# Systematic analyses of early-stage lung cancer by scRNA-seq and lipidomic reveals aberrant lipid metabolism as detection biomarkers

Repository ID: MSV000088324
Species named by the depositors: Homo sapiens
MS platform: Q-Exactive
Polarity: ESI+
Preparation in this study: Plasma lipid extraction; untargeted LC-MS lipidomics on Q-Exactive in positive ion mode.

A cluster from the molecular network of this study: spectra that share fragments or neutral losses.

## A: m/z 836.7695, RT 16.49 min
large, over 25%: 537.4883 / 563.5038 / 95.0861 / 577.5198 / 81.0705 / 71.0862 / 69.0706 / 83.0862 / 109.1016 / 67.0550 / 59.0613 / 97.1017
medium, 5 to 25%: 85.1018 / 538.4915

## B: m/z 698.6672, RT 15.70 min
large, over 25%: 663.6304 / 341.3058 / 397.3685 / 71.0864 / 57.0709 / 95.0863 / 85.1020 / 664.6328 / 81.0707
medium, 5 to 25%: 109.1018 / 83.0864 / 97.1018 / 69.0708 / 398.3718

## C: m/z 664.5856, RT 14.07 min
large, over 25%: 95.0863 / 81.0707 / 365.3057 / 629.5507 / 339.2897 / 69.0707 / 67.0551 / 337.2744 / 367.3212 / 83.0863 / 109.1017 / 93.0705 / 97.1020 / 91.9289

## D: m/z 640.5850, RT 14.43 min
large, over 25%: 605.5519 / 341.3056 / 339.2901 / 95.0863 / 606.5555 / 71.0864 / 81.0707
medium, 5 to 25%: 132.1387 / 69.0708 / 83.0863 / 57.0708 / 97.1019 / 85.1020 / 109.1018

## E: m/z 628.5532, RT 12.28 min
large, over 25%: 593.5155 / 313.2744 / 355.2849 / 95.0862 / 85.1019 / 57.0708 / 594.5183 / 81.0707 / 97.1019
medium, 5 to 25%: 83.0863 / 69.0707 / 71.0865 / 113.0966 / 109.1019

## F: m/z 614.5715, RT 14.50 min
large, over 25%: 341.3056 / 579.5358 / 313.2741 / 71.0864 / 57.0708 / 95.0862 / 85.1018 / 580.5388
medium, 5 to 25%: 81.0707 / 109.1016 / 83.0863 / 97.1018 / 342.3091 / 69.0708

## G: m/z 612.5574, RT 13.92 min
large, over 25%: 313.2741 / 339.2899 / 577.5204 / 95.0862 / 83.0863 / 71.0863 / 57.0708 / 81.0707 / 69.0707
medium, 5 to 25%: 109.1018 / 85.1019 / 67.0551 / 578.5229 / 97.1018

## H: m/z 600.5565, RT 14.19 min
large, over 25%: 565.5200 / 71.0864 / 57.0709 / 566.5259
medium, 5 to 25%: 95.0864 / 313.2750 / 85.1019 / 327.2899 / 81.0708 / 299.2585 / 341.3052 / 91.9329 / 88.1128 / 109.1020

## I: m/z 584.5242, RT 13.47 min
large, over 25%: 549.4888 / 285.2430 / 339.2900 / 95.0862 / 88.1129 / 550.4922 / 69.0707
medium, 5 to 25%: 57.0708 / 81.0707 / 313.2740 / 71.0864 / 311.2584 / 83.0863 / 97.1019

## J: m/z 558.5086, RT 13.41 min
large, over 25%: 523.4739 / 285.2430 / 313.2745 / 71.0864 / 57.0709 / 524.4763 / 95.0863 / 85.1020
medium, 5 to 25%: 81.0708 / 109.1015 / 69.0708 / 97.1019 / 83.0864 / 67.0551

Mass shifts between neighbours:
D = G +C2H4 (28.0275)
G = J +C4H6 (54.0488)
G = I +C2H4 (28.0332)
E = G +O (15.9957)
A = G +C15H28O (224.2121)
B = D +C4H10 (58.0822)
C = D +C2 (24.0006)
F = J +C4H8 (56.0629)
H = J +C3H6 (42.0479)

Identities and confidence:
G: Head-group and chain ions give diacylglycerol: DG 16:0_18:1, C37H70O5, [M+NH4]+.
D: The ion is C39H78NO5+. Likely class: Glycerolipids.
J: Fragments are those of a diacylglycerol. Mass fits DG 14:0_16:0, C33H64O5, as [M+NH4]+.
I: The ion is C35H70NO5+. Likely class: Glycerolipids.
E: Fragment formulas: 593.5155 C37H69O5+, 355.2849 C21H39O4+, 313.2744 C19H37O3+. The ion is C37H74NO6+. Likely class: Glycerolipids. Confidence 1.00.
A: triacylglycerol; TG 49:1; C52H98O6; [M+NH4]+.
B: Fragments: 663.6304 C43H83O4+, 397.3685 C25H49O3+, 341.3058 C21H41O3+. The ion is C43H88NO5+. Likely class: Glycerolipids. Confidence 1.00.
C: The ion is C41H78NO5+. Likely class: Glycerolipids.
F: Fragments: 579.5358 C37H71O4+, 341.3056 C21H41O3+, 313.2741 C19H37O3+. Lipid: DG 16:0_18:0 (C37H72O5, [M+NH4]+).
H: Main product ions: 565.5200 C36H69O4+, 95.0864 C7H11+, 71.0864 C5H11+, 57.0709 C4H9+. The ion is C36H74NO5+. Likely class: Glycerolipids. Confidence 1.00.
